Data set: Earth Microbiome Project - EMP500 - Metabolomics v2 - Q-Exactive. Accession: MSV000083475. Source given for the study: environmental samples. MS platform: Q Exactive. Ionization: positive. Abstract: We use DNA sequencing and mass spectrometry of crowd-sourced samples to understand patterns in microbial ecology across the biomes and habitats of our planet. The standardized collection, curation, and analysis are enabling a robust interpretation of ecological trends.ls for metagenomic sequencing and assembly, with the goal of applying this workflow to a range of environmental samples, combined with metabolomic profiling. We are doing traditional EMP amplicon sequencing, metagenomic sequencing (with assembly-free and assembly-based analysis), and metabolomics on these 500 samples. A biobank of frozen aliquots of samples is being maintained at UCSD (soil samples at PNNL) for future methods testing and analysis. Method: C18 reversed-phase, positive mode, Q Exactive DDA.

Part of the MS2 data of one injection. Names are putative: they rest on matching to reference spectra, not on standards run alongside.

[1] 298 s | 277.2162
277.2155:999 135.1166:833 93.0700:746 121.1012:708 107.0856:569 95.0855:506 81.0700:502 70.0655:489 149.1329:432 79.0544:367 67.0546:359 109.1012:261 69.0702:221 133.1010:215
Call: Lipid FA 18:3;O (C18H30O3, [M+H-H2O]+), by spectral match.

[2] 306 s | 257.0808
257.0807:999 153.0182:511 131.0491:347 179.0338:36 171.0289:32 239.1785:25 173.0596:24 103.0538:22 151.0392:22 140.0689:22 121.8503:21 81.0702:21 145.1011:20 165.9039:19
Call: Level 2: Pinocembrin | C15H12O4 | [M+H]+ | O=C1CC(c2ccccc2)Oc2cc(O)cc(O)c21

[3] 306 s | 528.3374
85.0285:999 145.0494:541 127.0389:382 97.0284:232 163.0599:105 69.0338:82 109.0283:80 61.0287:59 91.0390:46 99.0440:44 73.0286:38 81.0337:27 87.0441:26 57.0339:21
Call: Likely formula C24H46O11 ([M+NH4]+, ion C24H50NO11+).

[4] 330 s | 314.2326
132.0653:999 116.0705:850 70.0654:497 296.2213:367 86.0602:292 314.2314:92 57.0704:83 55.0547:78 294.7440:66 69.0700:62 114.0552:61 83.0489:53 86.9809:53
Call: Composition C17H32NO4+; not identified further.

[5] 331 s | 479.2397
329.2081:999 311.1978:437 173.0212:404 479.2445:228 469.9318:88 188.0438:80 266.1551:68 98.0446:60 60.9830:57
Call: Likely formula C27H36O6 ([M+Na]+, ion C27H36NaO6+).
Possible structures for C27H36O6 [M+Na]+ (probability): Asiaticusinol C, C=C(CCC=C(C)CCC=C(C)C(=O)O)C(O)CCC(C)=CCc1cc(C(=O)O)ccc1O 7%; Asiaticusinol B, CC(=CCc1cc(C(=O)O)ccc1O)CC=CC(C)(O)CCC=C(C)CCC=C(C)C(=O)O 5%; CC(C)=CCCC(=CC(O)CC(C)=CCCC(C)=CCc1cc(C(=O)O)ccc1O)C(=O)O (in silico) 3%; none of these 85%

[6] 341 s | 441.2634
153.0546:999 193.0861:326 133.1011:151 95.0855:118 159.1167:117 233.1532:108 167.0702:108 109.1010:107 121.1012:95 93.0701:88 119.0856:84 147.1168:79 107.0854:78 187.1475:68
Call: Composition C27H37O5+; not identified further.

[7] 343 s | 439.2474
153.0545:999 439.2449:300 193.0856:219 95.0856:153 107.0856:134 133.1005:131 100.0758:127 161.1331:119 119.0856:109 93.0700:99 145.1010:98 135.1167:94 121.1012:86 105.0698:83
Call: Composition C27H35O5+; not identified further.

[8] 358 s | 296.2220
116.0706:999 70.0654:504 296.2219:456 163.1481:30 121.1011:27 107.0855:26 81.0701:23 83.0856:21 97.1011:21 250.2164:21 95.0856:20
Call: Composition C17H30NO3+; not identified further.

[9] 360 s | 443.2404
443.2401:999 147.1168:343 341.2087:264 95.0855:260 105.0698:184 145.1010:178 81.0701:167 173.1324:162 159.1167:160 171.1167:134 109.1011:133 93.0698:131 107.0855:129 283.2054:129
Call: Likely formula C24H36O6 ([M+Na]+, ion C24H36NaO6+).

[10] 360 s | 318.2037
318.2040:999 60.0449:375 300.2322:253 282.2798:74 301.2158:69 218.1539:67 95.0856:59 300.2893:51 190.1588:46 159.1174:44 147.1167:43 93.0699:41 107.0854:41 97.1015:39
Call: Composition C17H29NNaO3+; not identified further. Another ion of the same compound would help confirm this.

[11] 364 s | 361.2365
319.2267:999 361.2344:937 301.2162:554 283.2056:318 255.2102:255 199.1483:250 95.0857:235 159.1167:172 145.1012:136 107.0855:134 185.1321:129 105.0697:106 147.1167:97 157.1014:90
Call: Unassigned.

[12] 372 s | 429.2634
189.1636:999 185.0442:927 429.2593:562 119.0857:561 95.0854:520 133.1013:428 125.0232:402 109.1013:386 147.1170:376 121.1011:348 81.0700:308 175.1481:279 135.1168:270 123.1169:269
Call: No confident match or formula.

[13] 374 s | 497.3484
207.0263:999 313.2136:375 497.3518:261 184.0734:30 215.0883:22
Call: Unassigned.

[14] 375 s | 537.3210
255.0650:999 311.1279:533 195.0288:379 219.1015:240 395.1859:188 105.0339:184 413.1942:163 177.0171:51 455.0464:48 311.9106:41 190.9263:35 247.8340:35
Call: Likely formula C33H44O6 ([M+H]+, ion C33H45O6+).

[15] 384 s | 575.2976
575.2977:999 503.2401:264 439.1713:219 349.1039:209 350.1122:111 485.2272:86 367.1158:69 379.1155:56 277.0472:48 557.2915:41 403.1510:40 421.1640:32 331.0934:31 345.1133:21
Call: Likely formula C33H44O7 ([M+Na]+, ion C33H44NaO7+).

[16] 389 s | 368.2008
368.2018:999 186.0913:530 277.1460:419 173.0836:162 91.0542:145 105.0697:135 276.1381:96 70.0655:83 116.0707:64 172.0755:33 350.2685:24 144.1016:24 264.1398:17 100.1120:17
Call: Ion C26H26NO+; neutral C26H25NO, RDBE 15; structure open.

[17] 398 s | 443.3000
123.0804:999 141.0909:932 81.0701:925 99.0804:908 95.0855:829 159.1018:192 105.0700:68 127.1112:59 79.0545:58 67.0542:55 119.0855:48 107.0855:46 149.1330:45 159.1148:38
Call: Composition C24H43O7+; not identified further.

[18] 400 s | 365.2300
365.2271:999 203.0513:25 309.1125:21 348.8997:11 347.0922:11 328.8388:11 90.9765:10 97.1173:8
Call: No confident match or formula.

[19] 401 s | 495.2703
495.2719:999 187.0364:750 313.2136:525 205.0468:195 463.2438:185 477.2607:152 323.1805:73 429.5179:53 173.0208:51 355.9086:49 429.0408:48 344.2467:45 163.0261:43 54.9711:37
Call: Likely formula C28H40O6 ([M+Na]+, ion C28H40NaO6+).

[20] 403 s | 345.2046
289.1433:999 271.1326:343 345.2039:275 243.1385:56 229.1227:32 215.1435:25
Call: Unassigned.

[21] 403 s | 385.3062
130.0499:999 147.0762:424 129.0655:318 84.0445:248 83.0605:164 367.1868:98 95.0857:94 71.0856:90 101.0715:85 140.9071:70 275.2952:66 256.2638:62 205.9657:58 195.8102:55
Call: C21H40N2O4, seen as [M+H]+. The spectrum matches Gln-C16:0, CCCCCCCCCCCCCCCC(=O)NC(CCC(N)=O)C(=O)O (MSI level 2). The spectrum does not place double bonds or branches.

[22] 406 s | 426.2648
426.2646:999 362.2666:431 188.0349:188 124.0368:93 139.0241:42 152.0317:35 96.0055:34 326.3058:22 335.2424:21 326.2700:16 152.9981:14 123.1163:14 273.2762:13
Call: Likely formula C21H41NO4S ([M+Na]+, ion C21H41NNaO4S+). Class: Carboxylic acids and derivatives.
Possible structures for C21H41NO4S [M+Na]+ (probability): 2-(hexadecanoylamino)-4-methylsulfinylbutanoic acid, CCCCCCCCCCCCCCCC(=O)NC(CCS(C)=O)C(=O)O (in silico) 13%; none of these 87%

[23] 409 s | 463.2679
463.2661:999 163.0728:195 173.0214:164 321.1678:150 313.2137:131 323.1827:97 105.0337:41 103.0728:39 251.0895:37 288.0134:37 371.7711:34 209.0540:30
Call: Unassigned.

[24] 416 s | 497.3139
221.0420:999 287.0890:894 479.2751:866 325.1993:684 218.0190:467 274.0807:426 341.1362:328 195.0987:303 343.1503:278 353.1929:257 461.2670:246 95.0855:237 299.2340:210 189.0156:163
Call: Unassigned.

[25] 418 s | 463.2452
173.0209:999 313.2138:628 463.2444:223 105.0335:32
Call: Composition C27H36NaO5+; not identified further. Another ion of the same compound would help confirm this.

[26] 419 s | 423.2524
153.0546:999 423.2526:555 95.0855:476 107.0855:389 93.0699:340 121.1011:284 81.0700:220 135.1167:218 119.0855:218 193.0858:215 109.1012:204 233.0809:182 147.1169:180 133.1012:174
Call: Best ion formula, uncertain: C27H35O4+.

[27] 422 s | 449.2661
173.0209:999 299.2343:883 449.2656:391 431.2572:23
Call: Likely formula C27H38O4 ([M+Na]+, ion C27H38NaO4+).

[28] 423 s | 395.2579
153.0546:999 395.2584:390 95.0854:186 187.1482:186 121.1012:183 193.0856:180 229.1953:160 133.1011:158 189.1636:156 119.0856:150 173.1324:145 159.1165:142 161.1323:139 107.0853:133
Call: Composition C26H35O3+; not identified further.

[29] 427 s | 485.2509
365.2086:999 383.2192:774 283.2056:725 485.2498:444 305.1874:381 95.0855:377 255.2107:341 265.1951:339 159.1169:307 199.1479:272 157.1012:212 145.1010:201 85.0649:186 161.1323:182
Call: Likely formula C26H38O7 ([M+Na]+, ion C26H38NaO7+).
Possible structures for C26H38O7 [M+Na]+ (probability): C=CC(=C)CCC1(C)C(C)CCC23C(OC(C)=O)OC(OC(C)=O)C2CC(OC(C)=O)CC13 26%; CC(=O)OC1C=C(C)C2C3CC(C)=CCCC(C)(OC(C)=O)C(O3)C2C1C(C)(C)OC(C)=O 5%; none of these 69%

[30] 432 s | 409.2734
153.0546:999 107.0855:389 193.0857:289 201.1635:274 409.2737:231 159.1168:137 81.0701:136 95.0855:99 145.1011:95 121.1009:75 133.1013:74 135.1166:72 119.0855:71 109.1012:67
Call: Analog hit: smenochromene D | COc1cc2c3cc1OCC(C)=CCCC(C)=CCCC(C)(C=C3)O2 | [M+H]+ | delta +68.0626 | +C5H8. Ion C27H37O3+, neutral C27H36O3. Treat the relationship as a lead only.
